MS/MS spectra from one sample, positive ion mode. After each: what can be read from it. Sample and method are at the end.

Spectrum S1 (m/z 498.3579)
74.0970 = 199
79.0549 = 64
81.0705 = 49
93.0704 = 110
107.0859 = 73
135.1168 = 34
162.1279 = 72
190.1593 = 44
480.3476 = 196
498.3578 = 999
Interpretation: Composition C31H48NO4+; not identified further. Observed at 393 s.
Annotated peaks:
74.0970 C4H12N+
79.0549 C6H7+
81.0705 C6H9+
93.0704 C7H9+
107.0859 C8H11+
135.1168 C10H15+
162.1279 C11H16N+
190.1593 C13H20N+
480.3476 C31H46NO3+ (H2O lost)
498.3578 C31H48NO4+ (precursor)

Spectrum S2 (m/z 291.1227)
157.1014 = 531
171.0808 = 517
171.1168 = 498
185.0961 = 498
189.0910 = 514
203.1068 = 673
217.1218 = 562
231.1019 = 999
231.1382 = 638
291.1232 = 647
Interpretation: Composition C16H19O5+; not identified further. Observed at 411 s.
Annotated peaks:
157.1014 C12H13+ (C4H6O5 lost)
171.0808 C12H11O+ (C4H8O4 lost)
171.1168 C13H15+ (C3H4O5 lost)
185.0961 C13H13O+ (C3H6O4 lost)
189.0910 C12H13O2+ (C4H6O3 lost)
203.1068 C13H15O2+ (C3H4O3 lost)
231.1019 C14H15O3+ (C2H4O2 lost)
291.1232 C16H19O5+ (precursor)

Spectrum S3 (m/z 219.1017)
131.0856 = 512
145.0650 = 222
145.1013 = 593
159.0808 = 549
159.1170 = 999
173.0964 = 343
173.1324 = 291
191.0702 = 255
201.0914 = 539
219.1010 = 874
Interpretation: Composition C13H15O3+; not identified further. Observed at 517 s.
Annotated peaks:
131.0856 C10H11+ (C3H4O3 lost)
145.0650 C10H9O+ (C3H6O2 lost)
145.1013 C11H13+ (C2H2O3 lost)
159.0808 C11H11O+ (C2H4O2 lost)
173.0964 C12H13O+ (CH2O2 lost)
191.0702 C11H11O3+ (C2H4 lost)
201.0914 C13H13O2+ (H2O lost)
219.1010 C13H15O3+ (precursor)

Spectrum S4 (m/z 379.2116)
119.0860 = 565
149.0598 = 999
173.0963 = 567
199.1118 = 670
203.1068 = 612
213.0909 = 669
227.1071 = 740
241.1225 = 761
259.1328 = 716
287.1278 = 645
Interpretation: Composition C21H31O6+; not identified further. Observed at 484 s.
Annotated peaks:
119.0860 C9H11+
149.0598 C9H9O2+
173.0963 C12H13O+
199.1118 C14H15O+ (C7H16O5 lost)
203.1068 C13H15O2+ (C8H16O4 lost)
259.1328 C16H19O3+ (C5H12O3 lost)

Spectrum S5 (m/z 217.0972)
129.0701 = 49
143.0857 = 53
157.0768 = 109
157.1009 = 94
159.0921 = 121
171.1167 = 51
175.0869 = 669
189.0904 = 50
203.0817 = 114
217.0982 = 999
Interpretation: Ion C12H13N2O2+, likely [M+H]+ of C12H12N2O2; structure open. Likely class: Diazanaphthalenes. Observed at 403 s.
Annotated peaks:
129.0701 C10H9+ (C2H4N2O2 lost)
143.0857 C11H11+ (CH2N2O2 lost)
157.0768 C10H9N2+ (C2H4O2 lost)
159.0921 C10H11N2+ (C2H2O2 lost)
175.0869 C10H11N2O+ (C2H2O lost)
203.0817 C11H11N2O2+ (CH2 lost)
217.0982 C12H13N2O2+ (precursor)

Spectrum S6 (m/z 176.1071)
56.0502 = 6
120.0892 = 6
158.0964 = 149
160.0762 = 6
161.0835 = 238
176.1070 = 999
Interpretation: Ion C11H14NO+, likely [M+H]+ of C11H13NO; structure open. Observed at 394 s.
Annotated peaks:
158.0964 C11H12N+ (H2O lost)
161.0835 C10H11NO+•
176.1070 C11H14NO+ (precursor)
Chance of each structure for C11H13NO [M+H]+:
P-Dimethylaminocinnamaldehyde, CN(C)c1ccc(C=CC=O)cc1, p=0.18
2-ethyl-3-methylindol-3-ol, CCC1=Nc2ccccc2C1(C)O, p=0.05
something else, p=0.77

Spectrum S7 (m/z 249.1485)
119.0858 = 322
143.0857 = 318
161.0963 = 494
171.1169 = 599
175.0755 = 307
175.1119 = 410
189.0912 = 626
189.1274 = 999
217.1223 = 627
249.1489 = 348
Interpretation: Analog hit: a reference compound | CC1C(=O)OC2C1CCC1(C)C(=O)C(=O)C(O)C(C)C21 | [M+H]+ | delta -31.9898 | -O2. So [M+H]+ of C15H20O3. The formula is firmer than the structure. Observed at 466 s.
Annotated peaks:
119.0858 C9H11+ (C6H10O3 lost)
143.0857 C11H11+ (C4H10O3 lost)
161.0963 C11H13O+ (C4H8O2 lost)
171.1169 C13H15+ (C2H6O3 lost)
175.0755 C11H11O2+ (C4H10O lost)
175.1119 C12H15O+ (C3H6O2 lost)
189.0912 C12H13O2+ (C3H8O lost)
189.1274 C13H17O+ (C2H4O2 lost)
217.1223 C14H17O2+ (CH4O lost)
249.1489 C15H21O3+ (precursor)

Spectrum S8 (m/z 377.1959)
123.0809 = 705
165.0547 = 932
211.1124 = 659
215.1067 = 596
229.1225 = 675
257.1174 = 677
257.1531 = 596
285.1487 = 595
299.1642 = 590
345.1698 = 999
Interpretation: Ion C21H29O6+, likely [M+H]+ of C21H28O6; structure open. Observed at 437 s.
Annotated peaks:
123.0809 C8H11O+
165.0547 C9H9O3+
211.1124 C15H15O+ (C6H14O5 lost)
215.1067 C14H15O2+ (C7H14O4 lost)
229.1225 C15H17O2+ (C6H12O4 lost)
257.1174 C16H17O3+ (C5H12O3 lost)
285.1487 C18H21O3+ (C3H8O3 lost)
299.1642 C19H23O3+ (C2H6O3 lost)
345.1698 C20H25O5+ (CH4O lost)

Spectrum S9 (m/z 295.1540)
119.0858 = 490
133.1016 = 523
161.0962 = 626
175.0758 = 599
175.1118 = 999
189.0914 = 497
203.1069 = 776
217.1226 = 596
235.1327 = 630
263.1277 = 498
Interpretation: Composition C16H23O5+; not identified further. Observed at 477 s.
Annotated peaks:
119.0858 C9H11+ (C7H12O5 lost)
133.1016 C10H13+ (C6H10O5 lost)
161.0962 C11H13O+ (C5H10O4 lost)
175.0758 C11H11O2+ (C5H12O3 lost)
175.1118 C12H15O+ (C4H8O4 lost)
189.0914 C12H13O2+ (C4H10O3 lost)
203.1069 C13H15O2+ (C3H8O3 lost)
217.1226 C14H17O2+ (C2H6O3 lost)
235.1327 C14H19O3+ (C2H4O2 lost)
263.1277 C15H19O4+ (CH4O lost)

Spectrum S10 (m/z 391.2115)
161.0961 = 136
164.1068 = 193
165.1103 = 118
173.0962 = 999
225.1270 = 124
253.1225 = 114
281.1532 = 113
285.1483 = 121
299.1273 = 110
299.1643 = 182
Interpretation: Composition C22H31O6+; not identified further. Observed at 495 s.
Annotated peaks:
161.0961 C11H13O+
173.0962 C12H13O+
299.1643 C19H23O3+ (C3H8O3 lost)

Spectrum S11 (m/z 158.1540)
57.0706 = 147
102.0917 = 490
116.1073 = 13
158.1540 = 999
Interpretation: Ion C9H20NO+, likely [M+H]+ of C9H19NO; structure open. Observed at 437 s.
Annotated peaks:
57.0706 C4H9+ (C5H11NO lost)
102.0917 C5H12NO+ (C4H8 lost)
158.1540 C9H20NO+ (precursor)

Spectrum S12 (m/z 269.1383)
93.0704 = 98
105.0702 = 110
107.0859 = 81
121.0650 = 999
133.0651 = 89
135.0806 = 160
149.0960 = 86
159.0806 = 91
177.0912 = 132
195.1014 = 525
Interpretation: Ion C14H21O5+, likely [M+H]+ of C14H20O5; structure open. Observed at 444 s.
Annotated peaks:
93.0704 C7H9+ (C7H12O5 lost)
105.0702 C8H9+ (C6H12O5 lost)
107.0859 C8H11+ (C6H10O5 lost)
121.0650 C8H9O+ (C6H12O4 lost)
133.0651 C9H9O+ (C5H12O4 lost)
135.0806 C9H11O+ (C5H10O4 lost)
149.0960 C10H13O+ (C4H8O4 lost)
159.0806 C11H11O+ (C3H10O4 lost)
177.0912 C11H13O2+ (C3H8O3 lost)
195.1014 C11H15O3+ (C3H6O2 lost)

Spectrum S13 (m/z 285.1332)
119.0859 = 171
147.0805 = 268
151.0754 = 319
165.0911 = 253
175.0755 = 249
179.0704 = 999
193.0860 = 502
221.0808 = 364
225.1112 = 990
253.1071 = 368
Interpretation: Ion C14H21O6+, likely [M+H]+ of C14H20O6; structure open. Observed at 387 s.
Annotated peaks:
119.0859 C9H11+ (C5H10O6 lost)
147.0805 C10H11O+ (C4H10O5 lost)
151.0754 C9H11O2+ (C5H10O4 lost)
165.0911 C10H13O2+ (C4H8O4 lost)
175.0755 C11H11O2+ (C3H10O4 lost)
179.0704 C10H11O3+ (C4H10O3 lost)
193.0860 C11H13O3+ (C3H8O3 lost)
221.0808 C12H13O4+ (C2H8O2 lost)
253.1071 C13H17O5+ (CH4O lost)

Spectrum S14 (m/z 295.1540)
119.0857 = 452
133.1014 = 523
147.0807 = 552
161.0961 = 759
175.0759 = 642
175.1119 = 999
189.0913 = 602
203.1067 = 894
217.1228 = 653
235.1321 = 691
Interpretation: Composition C16H23O5+; not identified further. Observed at 434 s.
Annotated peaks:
119.0857 C9H11+ (C7H12O5 lost)
133.1014 C10H13+ (C6H10O5 lost)
147.0807 C10H11O+ (C6H12O4 lost)
161.0961 C11H13O+ (C5H10O4 lost)
175.0759 C11H11O2+ (C5H12O3 lost)
175.1119 C12H15O+ (C4H8O4 lost)
189.0913 C12H13O2+ (C4H10O3 lost)
203.1067 C13H15O2+ (C3H8O3 lost)
217.1228 C14H17O2+ (C2H6O3 lost)

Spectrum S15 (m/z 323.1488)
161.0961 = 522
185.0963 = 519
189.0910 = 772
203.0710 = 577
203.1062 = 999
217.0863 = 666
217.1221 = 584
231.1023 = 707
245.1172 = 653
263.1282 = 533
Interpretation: Ion C17H23O6+, likely [M+H]+ of C17H22O6; structure open. Observed at 403 s.
Annotated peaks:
161.0961 C11H13O+ (C6H10O5 lost)
185.0963 C13H13O+ (C4H10O5 lost)
189.0910 C12H13O2+ (C5H10O4 lost)
203.0710 C12H11O3+ (C5H12O3 lost)
203.1062 C13H15O2+ (C4H8O4 lost)
217.0863 C13H13O3+ (C4H10O3 lost)
217.1221 C14H17O2+ (C3H6O4 lost)
231.1023 C14H15O3+ (C3H8O3 lost)
245.1172 C15H17O3+ (C2H6O3 lost)
263.1282 C15H19O4+ (C2H4O2 lost)

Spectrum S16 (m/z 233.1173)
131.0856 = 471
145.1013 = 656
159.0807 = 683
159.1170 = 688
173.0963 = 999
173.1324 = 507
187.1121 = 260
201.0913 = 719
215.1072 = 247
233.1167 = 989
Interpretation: Composition C14H17O3+; not identified further. Observed at 484 s.
Annotated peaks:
131.0856 C10H11+ (C4H6O3 lost)
145.1013 C11H13+ (C3H4O3 lost)
159.0807 C11H11O+ (C3H6O2 lost)
159.1170 C12H15+ (C2H2O3 lost)
173.0963 C12H13O+ (C2H4O2 lost)
187.1121 C13H15O+ (CH2O2 lost)
201.0913 C13H13O2+ (CH4O lost)
215.1072 C14H15O2+ (H2O lost)
233.1167 C14H17O3+ (precursor)

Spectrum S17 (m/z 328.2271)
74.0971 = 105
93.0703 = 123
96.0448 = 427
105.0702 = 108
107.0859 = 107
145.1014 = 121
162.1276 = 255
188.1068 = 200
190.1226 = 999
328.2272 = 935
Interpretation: Composition C21H30NO2+; not identified further. Observed at 496 s.
Annotated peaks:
74.0971 C4H12N+
93.0703 C7H9+
96.0448 C5H6NO+
105.0702 C8H9+
107.0859 C8H11+
145.1014 C11H13+ (C10H17NO2 lost)
162.1276 C11H16N+ (C10H14O2 lost)
188.1068 C12H14NO+ (C9H16O lost)
190.1226 C12H16NO+ (C9H14O lost)
328.2272 C21H30NO2+ (precursor)

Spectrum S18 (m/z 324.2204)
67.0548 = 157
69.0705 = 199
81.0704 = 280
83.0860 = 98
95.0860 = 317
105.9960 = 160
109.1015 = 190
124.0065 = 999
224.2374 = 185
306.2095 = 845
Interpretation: Ion C15H34NO4S+, likely [M+H]+ of C15H33NO4S; structure open. Observed at 491 s.
Annotated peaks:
67.0548 C5H7+
69.0705 C5H9+
81.0704 C6H9+
83.0860 C6H11+
95.0860 C7H11+
105.9960 C2H4NO2S+
109.1015 C8H13+
124.0065 C2H6NO3S+
224.2374 C15H30N+ (H4O4S lost)
Chance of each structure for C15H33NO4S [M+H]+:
CCCCCCCCCCCCC(O)C(N)CS(=O)(=O)O (in silico), p=0.16
something else, p=0.84

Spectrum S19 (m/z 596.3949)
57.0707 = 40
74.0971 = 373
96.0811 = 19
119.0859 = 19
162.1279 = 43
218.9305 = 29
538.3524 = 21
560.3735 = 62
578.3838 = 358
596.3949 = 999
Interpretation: Composition C36H54NO6+; not identified further. Observed at 477 s.
Annotated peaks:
57.0707 C4H9+
74.0971 C4H12N+
96.0811 C6H10N+
119.0859 C9H11+
162.1279 C11H16N+
560.3735 C36H50NO4+ (2 H2O lost)
578.3838 C36H52NO5+ (H2O lost)
596.3949 C36H54NO6+ (precursor)

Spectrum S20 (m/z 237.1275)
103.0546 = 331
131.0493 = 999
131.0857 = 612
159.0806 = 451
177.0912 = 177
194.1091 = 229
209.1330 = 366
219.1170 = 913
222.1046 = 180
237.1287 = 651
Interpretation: Composition C17H17O+; not identified further. Observed at 488 s.
Annotated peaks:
103.0546 C8H7+ (C9H10O lost)
131.0493 C9H7O+ (C8H10 lost)
131.0857 C10H11+ (C7H6O lost)
159.0806 C11H11O+ (C6H6 lost)
194.1091 C15H14+•
209.1330 C16H17+ (CO lost)
219.1170 C17H15+ (H2O lost)
222.1046 C16H14O+•
237.1287 C17H17O+ (precursor)

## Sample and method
Source given for the study: environmental samples
Mass spectrometer: Q Exactive HF
Preparation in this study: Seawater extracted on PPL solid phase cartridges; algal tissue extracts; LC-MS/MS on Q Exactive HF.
Material: seawater dissolved organic matter
Setting: kelp forest site 1
Extract: PPL solid phase extraction
Water position: Mid_water
Title: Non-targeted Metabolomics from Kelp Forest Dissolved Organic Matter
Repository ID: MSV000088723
